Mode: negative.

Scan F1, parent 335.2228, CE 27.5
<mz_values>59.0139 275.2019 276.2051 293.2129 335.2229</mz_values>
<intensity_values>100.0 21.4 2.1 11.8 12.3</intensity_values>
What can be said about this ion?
The ion is C20H31O4-. (p = 1.00).
Peak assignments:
- 335.2229 C20H31O4- (precursor)
- 293.2129 C18H29O3- loss of C2H2O
- 275.2019 C18H27O2- loss of C2H4O2
- 59.0139 C2H3O2-

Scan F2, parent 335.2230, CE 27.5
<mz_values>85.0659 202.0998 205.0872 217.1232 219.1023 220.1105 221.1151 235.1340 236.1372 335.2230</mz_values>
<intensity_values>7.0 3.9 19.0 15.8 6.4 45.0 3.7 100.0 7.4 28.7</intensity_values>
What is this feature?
Likely formula C20H32O4 ([M-H]-, ion C20H31O4-). (p = 0.99).
Peak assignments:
- 335.2230 C20H31O4- (precursor)
- 235.1340 C14H19O3-
- 220.1105 C13H16O3-•
- 219.1023 C13H15O3-
- 217.1232 C14H17O2-
- 205.0872 C12H13O3-
- 85.0659 C5H9O-

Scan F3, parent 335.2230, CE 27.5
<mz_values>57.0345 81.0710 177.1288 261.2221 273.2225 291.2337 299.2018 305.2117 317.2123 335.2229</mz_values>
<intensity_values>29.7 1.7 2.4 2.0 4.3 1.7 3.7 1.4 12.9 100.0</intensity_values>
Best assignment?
Likely formula C20H32O4 ([M-H]-, ion C20H31O4-). (p = 0.99).
Peak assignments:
- 335.2229 C20H31O4- (precursor)
- 317.2123 C20H29O3- loss of H2O
- 305.2117 C19H29O3- loss of CH2O
- 299.2018 C20H27O2- loss of 2 H2O
- 291.2337 C19H31O2- loss of CO2
- 273.2225 C19H29O- loss of CH2O3
- 261.2221 C18H29O- loss of C2H2O3
- 177.1288 C12H17O-
- 81.0710 C6H9-
- 57.0345 C3H5O-

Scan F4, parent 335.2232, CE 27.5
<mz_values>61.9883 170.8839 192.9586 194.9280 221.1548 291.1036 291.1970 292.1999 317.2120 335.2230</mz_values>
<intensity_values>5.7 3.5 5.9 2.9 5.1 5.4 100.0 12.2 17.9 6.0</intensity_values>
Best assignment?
Likely formula C20H32O4 ([M-H]-, ion C20H31O4-). (p = 0.94).
Chance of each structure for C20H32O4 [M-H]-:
- 17% Prostaglandin F2-alpha 1,15-lactone, CCCCCC1C=CC2C(O)CC(O)C2CC=CCCCC(=O)O1
- 3% CCCCCC=CCC1C(O)CC(O)C1C=CC1CCCC(=O)O1
- 80% none of these
Peak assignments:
- 335.2230 C20H31O4- (precursor)
- 317.2120 C20H29O3- loss of H2O
- 291.1970 C18H27O3- loss of C2H4O
- 221.1548 C14H21O2-

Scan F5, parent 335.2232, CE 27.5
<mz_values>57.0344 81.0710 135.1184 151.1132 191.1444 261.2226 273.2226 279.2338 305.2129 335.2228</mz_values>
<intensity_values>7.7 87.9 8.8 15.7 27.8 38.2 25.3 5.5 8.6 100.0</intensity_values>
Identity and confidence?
Likely formula C20H32O4 ([M-H]-, ion C20H31O4-). (p = 0.99).
Peak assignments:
- 335.2228 C20H31O4- (precursor)
- 305.2129 C19H29O3- loss of CH2O
- 279.2338 C18H31O2- loss of C2O2
- 273.2226 C19H29O- loss of CH2O3
- 261.2226 C18H29O- loss of C2H2O3
- 191.1444 C13H19O-
- 151.1132 C10H15O-
- 135.1184 C10H15-
- 81.0710 C6H9-
- 57.0344 C3H5O-

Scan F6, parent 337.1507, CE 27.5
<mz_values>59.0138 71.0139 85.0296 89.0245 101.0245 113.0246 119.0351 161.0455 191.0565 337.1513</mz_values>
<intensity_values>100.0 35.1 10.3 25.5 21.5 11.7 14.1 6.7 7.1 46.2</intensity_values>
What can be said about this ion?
The ion is C14H25O9-. (p = 1.00).
Peak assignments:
- 337.1513 C14H25O9- (precursor)
- 191.0565 C7H11O6-
- 161.0455 C6H9O5-
- 119.0351 C4H7O4-
- 113.0246 C5H5O3-
- 101.0245 C4H5O3-
- 89.0245 C3H5O3-
- 85.0296 C4H5O2-
- 71.0139 C3H3O2-
- 59.0138 C2H3O2-

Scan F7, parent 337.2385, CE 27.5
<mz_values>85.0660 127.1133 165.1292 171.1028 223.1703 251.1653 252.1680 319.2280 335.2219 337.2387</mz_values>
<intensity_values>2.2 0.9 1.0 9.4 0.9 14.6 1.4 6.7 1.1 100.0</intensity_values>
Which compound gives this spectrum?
Likely formula C20H34O4 ([M-H]-, ion C20H33O4-). (p = 0.98).
Chance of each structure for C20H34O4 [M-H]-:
- 18% 8-[2-(3-hydroxyhept-1-enyl)-5-oxocyclopentyl]octanoic acid, CCCCC(O)C=CC1CCC(=O)C1CCCCCCCC(=O)O
- 15% CCCCC(O)CC=CC1CCC(=O)C1CCCCCCC(=O)O
- 67% none of these
Peak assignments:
- 337.2387 C20H33O4- (precursor)
- 319.2280 C20H31O3- loss of H2O
- 251.1653 C15H23O3- loss of C5H10O
- 223.1703 C14H23O2-
- 171.1028 C9H15O3-
- 165.1292 C11H17O-
- 127.1133 C8H15O-
- 85.0660 C5H9O-

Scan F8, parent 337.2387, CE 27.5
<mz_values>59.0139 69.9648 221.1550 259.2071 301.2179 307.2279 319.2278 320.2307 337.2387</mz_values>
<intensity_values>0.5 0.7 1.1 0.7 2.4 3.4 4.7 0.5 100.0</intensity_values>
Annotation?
Likely formula C20H34O4 ([M-H]-, ion C20H33O4-). (p = 0.99).
Chance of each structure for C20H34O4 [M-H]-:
- 6% C=CC(C)CC(=O)C1C(C)CCC2C(C)(C)CC(O)C(O)(O)C12C
- 4% CC1CCC2(C)C(C)C(=O)C(O)CC2C1(C)CCC(=CCO)CO
- 3% CC(=CC(=O)O)CCC1(C)C(C)CCC2(C)C1CCC(O)C2(C)O
- 87% none of these
Peak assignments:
- 337.2387 C20H33O4- (precursor)
- 319.2278 C20H31O3- loss of H2O
- 307.2279 C19H31O3- loss of CH2O
- 301.2179 C20H29O2- loss of 2 H2O
- 259.2071 C18H27O- loss of C2H6O3
- 221.1550 C14H21O2-
- 59.0139 C2H3O2-

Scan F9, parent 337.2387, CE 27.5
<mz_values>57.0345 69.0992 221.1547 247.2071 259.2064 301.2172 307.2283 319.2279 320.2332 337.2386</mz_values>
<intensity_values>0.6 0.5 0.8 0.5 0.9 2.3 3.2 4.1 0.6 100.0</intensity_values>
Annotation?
Likely formula C20H34O4 ([M-H]-, ion C20H33O4-). (p = 0.98).
Chance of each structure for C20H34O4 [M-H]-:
- 6% C=CC(C)CC(=O)C1C(C)CCC2C(C)(C)CC(O)C(O)(O)C12C
- 4% CC1CCC2(C)C(C)C(=O)C(O)CC2C1(C)CCC(=CCO)CO
- 3% CC(=CC(=O)O)CCC1(C)C(C)CCC2(C)C1CCC(O)C2(C)O
- 87% none of these
Peak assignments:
- 337.2386 C20H33O4- (precursor)
- 319.2279 C20H31O3- loss of H2O
- 307.2283 C19H31O3- loss of CH2O
- 301.2172 C20H29O2- loss of 2 H2O
- 259.2064 C18H27O- loss of C2H6O3
- 247.2071 C17H27O- loss of C3H6O3
- 221.1547 C14H21O2-
- 57.0345 C3H5O-

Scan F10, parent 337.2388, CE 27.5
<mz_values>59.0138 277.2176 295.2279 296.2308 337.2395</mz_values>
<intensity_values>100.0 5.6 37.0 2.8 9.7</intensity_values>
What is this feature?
Likely formula C20H34O4 ([M-H]-, ion C20H33O4-). (p = 0.99).
Chance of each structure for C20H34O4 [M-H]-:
- 14% 9-acetyloxyoctadeca-10,12-dienoic acid, CCCCCC=CC=CC(CCCCCCCC(=O)O)OC(C)=O
- 12% 13-acetyloxyoctadeca-9,11-dienoic acid, CCCCCC(C=CC=CCCCCCCCC(=O)O)OC(C)=O
- 6% 8-acetyloxyoctadeca-9,12-dienoic acid, CCCCCC=CCC=CC(CCCCCCC(=O)O)OC(C)=O
- 4% 6-acetyloxyoctadeca-9,12-dienoic acid, CCCCCC=CCC=CCCC(CCCCC(=O)O)OC(C)=O
- 64% none of these
Peak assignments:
- 337.2395 C20H33O4- (precursor)
- 295.2279 C18H31O3- loss of C2H2O
- 277.2176 C18H29O2- loss of C2H4O2
- 59.0138 C2H3O2-

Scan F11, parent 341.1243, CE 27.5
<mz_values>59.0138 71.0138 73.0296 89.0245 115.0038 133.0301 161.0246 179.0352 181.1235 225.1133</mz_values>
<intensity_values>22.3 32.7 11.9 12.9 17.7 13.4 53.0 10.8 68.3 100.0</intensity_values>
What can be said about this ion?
Likely formula C16H22O8 ([M-H]-, ion C16H21O8-). (p = 0.94).
Peak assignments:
- 225.1133 C12H17O4-
- 181.1235 C11H17O2-
- 179.0352 C9H7O4-
- 161.0246 C9H5O3-
- 133.0301 C8H5O2-
- 115.0038 C4H3O4-
- 89.0245 C3H5O3-
- 73.0296 C3H5O2-
- 71.0138 C3H3O2-
- 59.0138 C2H3O2-

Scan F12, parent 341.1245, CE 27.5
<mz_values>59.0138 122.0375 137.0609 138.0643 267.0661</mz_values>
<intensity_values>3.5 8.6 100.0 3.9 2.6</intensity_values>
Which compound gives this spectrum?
Likely formula C16H22O8 ([M-H]-, ion C16H21O8-). (p = 0.77).
Peak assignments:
- 137.0609 C8H9O2-

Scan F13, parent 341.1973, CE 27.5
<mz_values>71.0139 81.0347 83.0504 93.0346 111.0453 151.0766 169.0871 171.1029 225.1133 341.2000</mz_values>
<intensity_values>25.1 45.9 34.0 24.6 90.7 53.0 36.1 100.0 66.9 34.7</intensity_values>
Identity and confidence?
The ion is C18H29O6-. (p = 1.00).
Peak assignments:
- 341.2000 C18H29O6- (precursor)
- 225.1133 C12H17O4-
- 171.1029 C9H15O3-
- 169.0871 C9H13O3-
- 151.0766 C9H11O2-
- 111.0453 C6H7O2-
- 93.0346 C6H5O-
- 83.0504 C5H7O-
- 81.0347 C5H5O-
- 71.0139 C3H3O2-

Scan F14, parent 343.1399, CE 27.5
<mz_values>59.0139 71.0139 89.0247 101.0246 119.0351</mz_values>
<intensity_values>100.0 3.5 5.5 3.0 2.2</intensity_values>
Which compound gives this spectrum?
Likely formula C16H24O8 ([M-H]-, ion C16H23O8-). (p = 0.91).
Peak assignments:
- 89.0247 C3H5O3-
- 59.0139 C2H3O2-

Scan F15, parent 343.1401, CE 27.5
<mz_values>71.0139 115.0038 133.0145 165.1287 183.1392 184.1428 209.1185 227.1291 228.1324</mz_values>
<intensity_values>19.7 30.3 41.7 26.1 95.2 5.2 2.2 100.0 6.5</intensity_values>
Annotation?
Likely formula C16H24O8 ([M-H]-, ion C16H23O8-). (p = 0.98).
Peak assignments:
- 227.1291 C12H19O4-
- 183.1392 C11H19O2-
- 165.1287 C11H17O-
- 133.0145 C4H5O5-
- 115.0038 C4H3O4-
- 71.0139 C3H3O2-

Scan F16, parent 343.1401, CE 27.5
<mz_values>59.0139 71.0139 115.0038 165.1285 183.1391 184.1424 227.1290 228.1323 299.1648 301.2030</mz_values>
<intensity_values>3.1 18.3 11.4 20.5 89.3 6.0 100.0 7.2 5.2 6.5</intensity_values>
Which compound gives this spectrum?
Likely formula C16H24O8 ([M-H]-, ion C16H23O8-). (p = 0.98).
Peak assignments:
- 227.1290 C12H19O4-
- 183.1391 C11H19O2-
- 165.1285 C11H17O-
- 115.0038 C4H3O4-
- 71.0139 C3H3O2-

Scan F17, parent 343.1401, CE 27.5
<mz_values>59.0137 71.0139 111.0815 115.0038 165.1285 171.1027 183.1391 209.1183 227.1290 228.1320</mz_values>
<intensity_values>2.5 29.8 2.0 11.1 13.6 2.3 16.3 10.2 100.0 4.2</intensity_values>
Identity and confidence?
Likely formula C16H24O8 ([M-H]-, ion C16H23O8-). (p = 0.97).
Peak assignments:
- 227.1290 C12H19O4-
- 209.1183 C12H17O3-
- 183.1391 C11H19O2-
- 165.1285 C11H17O-
- 115.0038 C4H3O4-
- 71.0139 C3H3O2-

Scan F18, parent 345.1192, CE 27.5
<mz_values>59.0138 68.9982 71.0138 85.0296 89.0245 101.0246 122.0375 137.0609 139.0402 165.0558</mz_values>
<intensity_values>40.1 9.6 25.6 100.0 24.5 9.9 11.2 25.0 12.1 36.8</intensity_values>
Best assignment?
The ion is C15H21O9-. (p = 1.00).
Peak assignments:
- 165.0558 C9H9O3-
- 139.0402 C7H7O3-
- 137.0609 C8H9O2-
- 122.0375 C7H6O2-•
- 101.0246 C4H5O3-
- 89.0245 C3H5O3-
- 85.0296 C4H5O2-
- 71.0138 C3H3O2-
- 68.9982 C3HO2-
- 59.0138 C2H3O2-

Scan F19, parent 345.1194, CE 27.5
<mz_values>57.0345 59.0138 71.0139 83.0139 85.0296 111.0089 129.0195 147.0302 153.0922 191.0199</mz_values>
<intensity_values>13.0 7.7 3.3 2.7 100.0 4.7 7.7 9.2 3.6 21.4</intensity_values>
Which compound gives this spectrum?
The ion is C15H21O9-. (p = 1.00).
Peak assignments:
- 191.0199 C6H7O7-
- 147.0302 C5H7O5-
- 129.0195 C5H5O4-
- 111.0089 C5H3O3-
- 85.0296 C4H5O2-
- 59.0138 C2H3O2-
- 57.0345 C3H5O-

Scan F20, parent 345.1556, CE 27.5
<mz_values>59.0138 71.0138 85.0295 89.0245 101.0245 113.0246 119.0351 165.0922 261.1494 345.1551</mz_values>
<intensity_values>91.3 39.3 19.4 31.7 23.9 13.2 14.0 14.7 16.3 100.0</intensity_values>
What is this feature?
The ion is C16H25O8-. (p = 1.00).
Peak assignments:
- 345.1551 C16H25O8- (precursor)
- 165.0922 C10H13O2-
- 119.0351 C4H7O4-
- 113.0246 C5H5O3-
- 101.0245 C4H5O3-
- 89.0245 C3H5O3-
- 85.0295 C4H5O2-
- 71.0138 C3H3O2-
- 59.0138 C2H3O2-

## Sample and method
Species named by the depositors: Leonurus japonicus
Instrument: Q Exactive
Data set: Reference metabolome of Leonurus japonicus, several tissues, redundant spectra removed
